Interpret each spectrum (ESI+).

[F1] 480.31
{72.0815, 142} <C4H10N+>
{81.0703, 24}
{104.1074, 60} <C5H14NO+>
{168.0779, 27}
{170.0575, 489} <C4H13NO4P+>
{184.0732, 452} <C5H15NO4P+>
{311.2576, 1000}
{312.2608, 207}
{325.2725, 48}
{338.2762, 54}
Call: Level 3: LPC 15:1 | C23H46NO7P | [M+H]+. Double-bond position and branching are not determined. Retention time: 886 s.

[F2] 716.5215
{81.0705, 104} <C6H9+>
{83.0861, 77} <C6H11+>
{95.0859, 135} <C7H11+>
{97.1015, 78} <C7H13+>
{109.1014, 85} <C8H13+>
{121.1012, 74} <C9H13+>
{237.2210, 88} <C16H29O+>
{265.2520, 82}
{575.5028, 1000} <C37H67O4+>
{576.5059, 422}
Call: phosphatidylethanolamine; PE 34:2; C39H74NO8P; [M+H]+. Sum composition; the individual chains are not resolved. Retention time: 876 s.

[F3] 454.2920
{58.0659, 265} <C3H8N+>
{71.0862, 25}
{83.0859, 27}
{95.0860, 33}
{97.1014, 23}
{109.1016, 36}
{299.2574, 183}
{300.2606, 42}
{313.2729, 1000}
{314.2763, 230}
Call: Level 3: LPE 16:0 | C21H44NO7P | [M+H]+. Retention time: 903 s.

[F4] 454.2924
{57.0707, 27}
{58.0659, 321} <C3H8N+>
{83.0861, 34}
{95.0858, 37}
{109.1013, 36}
{257.2470, 30}
{299.2576, 246}
{300.2603, 41}
{313.2731, 1000}
{314.2764, 227}
Call: lysophosphatidylethanolamine; LPE 16:0; C21H44NO7P; [M+H]+. Branching and the place of the chain on the backbone are not determined. Retention time: 892 s.

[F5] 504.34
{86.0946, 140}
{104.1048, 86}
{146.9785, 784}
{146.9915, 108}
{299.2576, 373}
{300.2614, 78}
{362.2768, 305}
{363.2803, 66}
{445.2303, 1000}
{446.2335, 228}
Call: Not annotated. Retention time: 887 s.

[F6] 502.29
{72.0814, 1000} <C4H10N+>
{104.1073, 100} <C5H14NO+>
{119.0856, 59} <C9H11+>
{330.2771, 68}
{361.2727, 416}
{362.2763, 153}
{413.2056, 312}
{414.2083, 79}
{445.2309, 105}
{502.2910, 68} <C25H45NO7P+ precursor>
Call: Formula only (level 4): ion C25H45NO7P+; adduct uncertain. Retention time: 908 s.

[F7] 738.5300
{120.9662, 44}
{164.0085, 101}
{237.2209, 42}
{311.2567, 38}
{549.4874, 1000} <C35H65O4+>
{550.4907, 388}
{575.5029, 47} <C37H67O4+>
{597.4836, 70}
{598.4901, 48}
{695.4604, 38}
Call: Lipid: PG 32:1 (C38H73O10P, [M+NH4]+). Retention time: 891 s.

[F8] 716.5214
{69.0706, 81} <C5H9+>
{81.0704, 105} <C6H9+>
{83.0861, 84} <C6H11+>
{95.0859, 131} <C7H11+>
{109.1013, 82} <C8H13+>
{121.1012, 87} <C9H13+>
{237.2207, 83}
{265.2522, 84}
{575.5026, 1000} <C37H67O4+>
{576.5060, 459}
Call: [M+H]+ of PE 34:2, C39H74NO8P (rule-based lipid annotation). Retention time: 910 s.

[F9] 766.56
{155.0699, 109} <C8H11O3+>
{169.0857, 166} <C9H13O3+>
{173.0805, 31}
{187.0960, 29}
{239.2358, 36}
{265.2522, 34}
{313.2732, 34}
{576.5076, 69}
{577.5181, 1000}
{578.5212, 422}
Call: [M+NH4]+ of PG 34:1, C40H77O10P (rule-based lipid annotation). Sum composition; the individual chains are not resolved. Retention time: 897 s.

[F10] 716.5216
{81.0705, 124} <C6H9+>
{83.0861, 97} <C6H11+>
{95.0861, 125} <C7H11+>
{97.1016, 95} <C7H13+>
{109.1015, 81} <C8H13+>
{121.1013, 83} <C9H13+>
{237.2213, 78} <C16H29O+>
{265.2533, 83} <C18H33O+>
{575.5029, 1000} <C37H67O4+>
{576.5066, 438}
Call: Lipid: PE 34:2 (C39H74NO8P, [M+H]+). Retention time: 887 s.

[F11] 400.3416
{60.0815, 137} <C3H10N+>
{85.0289, 1000} <C4H5O2+>
{86.0322, 40}
{95.0861, 12} <C7H11+>
{144.1017, 31} <C7H14NO2+>
{239.2365, 51}
{289.2157, 24}
{341.2681, 138}
{342.2715, 31}
{400.3416, 694} <C23H46NO4+ precursor>
Call: [M+H]+ of CAR 16:0, C23H45NO4; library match, given at the level the spectrum supports. The spectrum gives chain length, not branching or attachment site. (acylcarnitine). Retention time: 885 s.

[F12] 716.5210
{81.0705, 106} <C6H9+>
{83.0863, 103} <C6H11+>
{95.0860, 131} <C7H11+>
{97.1017, 74} <C7H13+>
{109.1013, 84} <C8H13+>
{121.1011, 78} <C9H13+>
{135.1170, 71} <C10H15+>
{237.2211, 102} <C16H29O+>
{575.5029, 1000} <C37H67O4+>
{576.5062, 420}
Call: phosphatidylethanolamine; PE 34:2; C39H74NO8P; [M+H]+. Only the total of carbons and double bonds is known. Retention time: 898 s.

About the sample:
Sample origin: Theonella swinhoei
Acquired on: Q Exactive
Preparation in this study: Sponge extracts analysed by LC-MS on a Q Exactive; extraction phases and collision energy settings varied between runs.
Material: sponge tissue
Title: Theonella swinhoei (white chemotype)
Repository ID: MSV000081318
